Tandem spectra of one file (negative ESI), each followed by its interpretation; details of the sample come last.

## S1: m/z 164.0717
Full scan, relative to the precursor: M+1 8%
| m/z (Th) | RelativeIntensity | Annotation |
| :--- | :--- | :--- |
| 147.0453 | 100 | C9H7O2- (NH3 lost) |
| 164.0715 | 36 | C9H10NO2- (precursor) |
| 103.0552 | 33 | C8H7- (CH3NO2 lost) |
| 72.0091 | 31 | C2H2NO2- (C7H8 lost) |
| 93.0346 | 10 | C6H5O- (C3H5NO lost) |
| 91.0554 | 7 | C7H7- (C2H3NO2 lost) |
| 120.0453 | 5 | C7H6NO- (C2H4O lost) |
| 131.0809 | 4 |  |
| 78.9831 | 4 |  |
| 57.9634 | 4 |  |
Best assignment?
[M-H]- of C9H11NO2: Phenylalanine, NC(Cc1ccccc1)C(=O)O, or an isomer much like it. Likely class: Carboxylic acids and derivatives. tR 3.9 min. Collision energy 40.
Candidates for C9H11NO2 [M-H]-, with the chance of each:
Phenylalanine, NC(Cc1ccccc1)C(=O)O 0.47
not listed 0.53

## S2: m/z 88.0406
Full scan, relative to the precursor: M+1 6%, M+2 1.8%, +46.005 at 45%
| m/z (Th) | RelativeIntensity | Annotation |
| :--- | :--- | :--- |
| 88.0406 | 100 | C3H6NO2- (precursor) |
| 71.0139 | 6 | C3H3O2- (NH3 lost) |
| 59.0137 | 3 | C2H3O2- (CH3N lost) |
| 56.9405 | 1 |  |
| 50.9365 | 1 |  |
Annotation?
Likely formula C3H7NO2 ([M-H]-, ion C3H6NO2-). tR 4.0 min. Collision energy 40.
Candidates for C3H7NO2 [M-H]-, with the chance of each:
beta-Alanine, NCCC(=O)O 0.11
Alanine, CC(N)C(=O)O 0.11
Lactamide, CC(O)C(N)=O 0.04
not listed 0.74

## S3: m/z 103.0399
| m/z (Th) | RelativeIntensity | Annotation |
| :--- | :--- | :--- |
| 59.0137 | 100 | C2H3O2- (C2H4O lost) |
| 57.0343 | 4 | C3H5O- (CH2O2 lost) |
| 103.0399 | 3 | C4H7O3- (precursor) |
| 85.0298 | 2 |  |
What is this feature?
Composition C4H7O3-; not identified further. tR 4.0 min. Collision energy 40.

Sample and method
Organism: Mus musculus
Mass spectrometer: Thermo Q Exactive Orbitrap
Preparation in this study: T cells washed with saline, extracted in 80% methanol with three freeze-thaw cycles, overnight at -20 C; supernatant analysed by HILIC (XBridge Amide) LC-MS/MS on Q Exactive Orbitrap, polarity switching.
Extract: 80% methanol
Material: T cells
Run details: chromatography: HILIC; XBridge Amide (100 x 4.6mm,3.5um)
